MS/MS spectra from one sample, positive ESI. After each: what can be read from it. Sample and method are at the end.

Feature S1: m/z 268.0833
268.0828   1.000 (precursor)
180.0514   0.365 (C6H6N5O2+)
208.0464   0.316
162.0414   0.046 (C6H4N5O+)
70.0654   0.044
135.0300   0.039 (C5H3N4O+)
223.0615   0.032 (C12H7N4O+)
208.1041   0.027
181.0357   0.026
105.0333   0.025 (C7H5O+)
165.0409   0.023 (C6H5N4O2+)
84.0443   0.021
110.0713   0.018
84.0808   0.017
86.0964   0.017
250.1273   0.016
177.0558   0.013
72.0810   0.012
195.0665   0.012
91.0539   0.011
209.0898   0.011
176.1073   0.011
198.0668   0.010
174.0663   0.010
74.0605   0.010
136.0757   0.010
84.9934   0.009
162.0910   0.009
Likely formula C13H9N5O2 ([M+H]+, ion C13H10N5O2+). Retention 3.1 min.
Chance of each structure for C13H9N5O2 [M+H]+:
Nc1nc(=O)c2nc(C(=O)c3ccccc3)cnc2[nH]1 (in silico) (0.14)
Nc1nc2nc(C(=O)c3ccccc3)cnc2c(=O)[nH]1 (in silico) (0.08)
something else (0.78)

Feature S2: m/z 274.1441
109.0648   1.000 (C7H9O+)
173.1200   0.433 (C12H15N+•)
274.1449   0.395 (precursor)
172.1122   0.381 (C12H14N+)
230.1541   0.310 (C15H20NO+)
144.0807   0.262 (C10H10N+)
158.0964   0.237 (C11H12N+)
70.0655   0.220 (C4H8N+)
72.0809   0.203 (C4H10N+)
57.0340   0.181 (C3H5O+)
84.0809   0.176 (C5H10N+)
200.1067   0.175 (C13H14NO+)
133.0885   0.175
174.1277   0.160 (C12H16N+)
134.0963   0.158 (C9H12N+)
86.0966   0.156 (C5H12N+)
129.1021   0.153
175.1189   0.147
182.0966   0.129 (C13H12N+)
120.0807   0.102 (C8H10N+)
129.0698   0.094 (C10H9+)
121.0285   0.082 (C7H5O2+)
212.1413   0.082
155.0850   0.079 (C12H11+)
130.0652   0.079 (C9H8N+)
91.0544   0.066 (C7H7+)
84.0445   0.066 (C4H6NO+)
202.1220   0.059 (C13H16NO+)
Likely formula C16H19NO3 ([M+H]+, ion C16H20NO3+). Retention 3.1 min.

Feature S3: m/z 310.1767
310.1764   1.000 (precursor)
264.1706   0.580 (C14H22N3O2+)
110.0712   0.300 (C5H8N3+)
70.0654   0.117 (C4H8N+)
156.0767   0.095 (C6H10N3O2+)
246.1603   0.088 (C14H20N3O+)
86.0965   0.083 (C5H12N+)
219.1502   0.076
84.0810   0.065 (C5H10N+)
136.0754   0.063 (C8H10NO+)
147.1131   0.058
95.0605   0.058 (C5H7N2+)
83.0605   0.049 (C4H7N2+)
153.0406   0.049
195.0871   0.048
69.0700   0.043
72.0810   0.038 (C4H10N+)
129.1027   0.035 (C6H13N2O+)
258.9634   0.033
130.0865   0.032
249.1607   0.031 (C14H21N2O2+)
112.0870   0.028 (C5H10N3+)
120.0808   0.028 (C8H10N+)
292.1653   0.027
265.1553   0.027 (C14H21N2O3+)
67.0547   0.023
55.0548   0.020 (C4H7+)
84.0445   0.020 (C4H6NO+)
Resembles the [M+H]+ spectrum of a known compound (CCCCCCCCC(=O)NC(Cc1c[nH]cn1)C(=O)O, m/z 296.1969); the precursor differs by +O -H2. Ion C15H24N3O4+, neutral C15H23N3O4. The scaffold is a hypothesis. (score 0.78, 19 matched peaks). Retention 3.2 min.

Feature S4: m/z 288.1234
198.1277   1.000 (C14H16N+)
170.0963   0.934 (C12H12N+)
226.1226   0.869 (C15H16NO+)
72.0810   0.782 (C4H10N+)
126.0913   0.694 (C7H12NO+)
244.1330   0.649 (C15H18NO2+)
129.1021   0.309
86.0965   0.289 (C5H12N+)
143.1178   0.185
189.1230   0.182
126.0549   0.178 (C6H8NO2+)
198.0909   0.167 (C13H12NO+)
183.1041   0.165 (C13H13N+•)
157.0974   0.160
288.1234   0.157 (precursor)
152.0704   0.156 (C8H10NO2+)
70.0654   0.155 (C4H8N+)
132.1019   0.132
216.1016   0.132 (C13H14NO2+)
91.0544   0.110 (C7H7+)
117.0696   0.108 (C9H9+)
196.1117   0.105 (C14H14N+)
224.1067   0.086 (C15H14NO+)
84.0808   0.062 (C5H10N+)
216.1374   0.059 (C14H18NO+)
55.0546   0.055 (C4H7+)
120.0809   0.054 (C8H10N+)
171.1124   0.049
Ion formula C16H18NO4+; adduct and structure open. Retention 3.2 min.

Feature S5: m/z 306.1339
198.1276   1.000 (C14H16N+)
244.1331   0.954 (C15H18NO2+)
306.1334   0.792 (precursor)
226.1226   0.763 (C15H16NO+)
126.0913   0.567 (C7H12NO+)
288.1229   0.496 (C16H18NO4+)
170.0963   0.451 (C12H12N+)
157.1011   0.274 (C12H13+)
117.0698   0.268 (C9H9+)
91.0542   0.229 (C7H7+)
98.0964   0.204 (C6H12N+)
216.1382   0.191 (C14H18NO+)
126.0550   0.183 (C6H8NO2+)
97.0284   0.160 (C5H5O2+)
155.0853   0.134 (C12H11+)
200.1432   0.120 (C14H18N+)
142.0500   0.097 (C6H8NO3+)
242.1173   0.096 (C15H16NO2+)
214.1227   0.094 (C14H16NO+)
143.0338   0.092 (C6H7O4+)
216.1030   0.089
270.1119   0.089 (C16H16NO3+)
70.0654   0.088 (C4H8N+)
183.1039   0.081
196.1120   0.080 (C14H14N+)
188.0704   0.076 (C11H10NO2+)
98.0600   0.070 (C5H8NO+)
144.0655   0.066 (C6H10NO3+)
Ion formula C16H20NO5+; adduct and structure open. Retention 3.2 min.

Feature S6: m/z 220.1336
122.0964   1.000 (C8H12N+)
105.0699   0.885 (C8H9+)
220.1332   0.507 (precursor)
71.0494   0.387 (C4H7O+)
99.0441   0.242 (C5H7O2+)
174.1275   0.202 (C12H16N+)
202.1225   0.161 (C13H16NO+)
176.1433   0.145 (C12H18N+)
146.0959   0.077 (C10H12N+)
148.1116   0.065 (C10H14N+)
70.0654   0.065 (C4H8N+)
196.9697   0.063
191.9897   0.055
214.9796   0.052
146.0598   0.043 (C9H8NO+)
201.9735   0.037
84.0808   0.036
197.0654   0.033
132.0805   0.032
69.0702   0.030
91.0541   0.028
120.0804   0.028
145.0883   0.026
86.0965   0.025
110.0713   0.024
117.0545   0.023
67.0545   0.022
56.0499   0.021
Ion formula C13H18NO2+; adduct and structure open. Retention 3.3 min.

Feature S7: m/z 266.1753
150.0914   1.000 (C9H12NO+)
248.1646   0.708 (C15H22NO2+)
266.1750   0.445 (precursor)
149.0836   0.312 (C9H11NO+•)
71.0858   0.287 (C5H11+)
219.9848   0.275
72.0811   0.212 (C4H10N+)
220.1698   0.209 (C14H22NO+)
222.1853   0.176 (C14H24NO+)
86.0965   0.167 (C5H12N+)
99.0803   0.157 (C6H11O+)
107.0856   0.098 (C8H11+)
122.0960   0.090 (C8H12N+)
70.0653   0.082 (C4H8N+)
204.1742   0.068 (C14H22N+)
132.0806   0.063 (C9H10N+)
220.9816   0.062
218.9844   0.061
124.1119   0.058 (C8H14N+)
168.1019   0.050 (C9H14NO2+)
84.0808   0.050 (C5H10N+)
110.0713   0.049
120.0808   0.048 (C8H10N+)
148.0757   0.047 (C9H10NO+)
105.0701   0.046 (C8H9+)
128.0703   0.044 (C6H10NO2+)
56.0499   0.042 (C3H6N+)
79.0542   0.038
Ion formula C15H24NO3+; adduct and structure open. Retention 3.3 min.

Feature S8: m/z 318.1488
105.0699   1.000 (C8H9+)
318.1467   0.479 (precursor)
186.0913   0.210 (C12H12NO+)
272.1393   0.193
214.0865   0.148 (C13H12NO2+)
110.0714   0.141
168.0813   0.065 (C12H10N+)
70.0655   0.043 (C4H8N+)
86.0965   0.043 (C5H12N+)
156.0767   0.037
95.0602   0.035
72.0811   0.031
107.0490   0.029
79.0543   0.023
129.1025   0.021
Ion formula C21H20NO2+; adduct and structure open. Retention 3.4 min.

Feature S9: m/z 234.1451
84.0809   1.000 (C5H10N+)
129.1022   0.830 (C6H13N2O+)
130.0863   0.473 (C6H12NO2+)
147.1128   0.439 (C6H15N2O2+)
234.1446   0.434 (precursor)
60.0448   0.229 (C2H6NO+)
187.1186   0.195
101.1074   0.113 (C5H13N2+)
216.1341   0.104 (C9H18N3O3+)
199.1077   0.069 (C9H15N2O3+)
217.1179   0.068 (C9H17N2O4+)
171.1127   0.055 (C8H15N2O2+)
86.0964   0.050 (C5H12N+)
70.0654   0.047 (C4H8N+)
185.1022   0.033
198.1234   0.032
186.1143   0.031
203.1125   0.030
211.0813   0.029
84.9598   0.029
69.0702   0.029
229.0411   0.026
120.0808   0.024
72.0811   0.022
Likely formula C9H19N3O4 ([M+H]+, ion C9H20N3O4+). Retention 3.4 min.
Chance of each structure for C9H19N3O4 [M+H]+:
Seryl-lysine, NCCCCC(NC(=O)C(N)CO)C(=O)O (0.60)
something else (0.40)

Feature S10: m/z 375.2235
147.1128   1.000 (C6H15N2O2+)
201.1233   0.788 (C9H17N2O3+)
130.0863   0.609 (C6H12NO2+)
129.1022   0.560 (C6H13N2O+)
84.0809   0.483 (C5H10N+)
375.2232   0.476 (precursor)
86.0965   0.433 (C5H12N+)
260.1971   0.319 (C12H26N3O3+)
72.0811   0.148 (C4H10N+)
219.1339   0.112 (C9H19N2O4+)
156.1016   0.089 (C8H14NO2+)
183.1128   0.085 (C9H15N2O2+)
70.0655   0.077 (C4H8N+)
132.1020   0.076 (C6H14NO2+)
141.1021   0.075 (C7H13N2O+)
109.0650   0.063 (C7H9O+)
229.1185   0.057 (C10H17N2O4+)
60.0449   0.052 (C2H6NO+)
157.0979   0.047 (C7H13N2O2+)
131.0854   0.046 (C10H11+)
357.2101   0.046
84.0445   0.044 (C4H6NO+)
69.0701   0.043 (C5H9+)
121.0647   0.041 (C8H9O+)
110.0715   0.041 (C5H8N3+)
107.0490   0.041 (C7H7O+)
101.1073   0.038
159.1148   0.038
Likely formula C16H30N4O6 ([M+H]+, ion C16H31N4O6+). Retention 3.4 min.
Chance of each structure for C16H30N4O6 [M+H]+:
aspartylleucyllysine, CC(C)CC(NC(=O)C(N)CC(=O)O)C(=O)NC(CCCCN)C(=O)O (0.27)
aspartylisoleucyllysine, CCC(C)C(NC(=O)C(N)CC(=O)O)C(=O)NC(CCCCN)C(=O)O (0.06)
leucylaspartyllysine, CC(C)CC(N)C(=O)NC(CC(=O)O)C(=O)NC(CCCCN)C(=O)O (0.04)
something else (0.63)

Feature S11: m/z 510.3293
213.1233   1.000 (C10H17N2O3+)
70.0654   0.354 (C4H8N+)
86.0965   0.199 (C5H12N+)
169.0971   0.146 (C8H13N2O2+)
116.0706   0.146 (C5H10NO2+)
199.1804   0.138 (C11H23N2O+)
284.1606   0.124 (C13H22N3O4+)
141.1022   0.110 (C7H13N2O+)
227.1755   0.100 (C12H23N2O2+)
298.2120   0.026
Likely formula C25H43N5O6 ([M+H]+, ion C25H44N5O6+). Retention 3.4 min.

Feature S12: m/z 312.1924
312.1919   1.000 (precursor)
110.0713   0.545 (C5H8N3+)
266.1864   0.424 (C14H24N3O2+)
156.0769   0.291 (C6H10N3O2+)
84.9598   0.189
86.0963   0.138 (C5H12N+)
234.9612   0.128
72.0810   0.125 (C4H10N+)
70.0655   0.088 (C4H8N+)
216.9505   0.085
95.0603   0.076 (C5H7N2+)
69.0702   0.064 (C5H9+)
294.1807   0.063 (C15H24N3O3+)
302.1467   0.059
112.0869   0.052 (C5H10N3+)
213.0984   0.040
84.0810   0.040 (C5H10N+)
84.0445   0.039 (C4H6NO+)
79.0545   0.034 (C6H7+)
248.1754   0.033 (C14H22N3O+)
83.0606   0.032 (C4H7N2+)
95.0854   0.029 (C7H11+)
268.2038   0.029
102.9704   0.028
55.0547   0.027 (C4H7+)
196.0127   0.026
284.1389   0.025
67.0545   0.022 (C5H7+)
Likely formula C15H25N3O4 ([M+H]+, ion C15H26N3O4+). Retention 3.5 min.
Chance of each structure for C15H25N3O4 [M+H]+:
O=C(CCCCCCCCO)NC(Cc1cnc[nH]1)C(=O)O (in silico) (0.10)
CCCCCCCC(O)C(=O)NC(Cc1cnc[nH]1)C(=O)O (in silico) (0.07)
CCCCCC1OC(O)CC1n1cnc(CC(N)C(=O)O)c1 (0.04)
something else (0.79)

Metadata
Source given for the study: environmental samples
Mass spectrometer: Q Exactive
Run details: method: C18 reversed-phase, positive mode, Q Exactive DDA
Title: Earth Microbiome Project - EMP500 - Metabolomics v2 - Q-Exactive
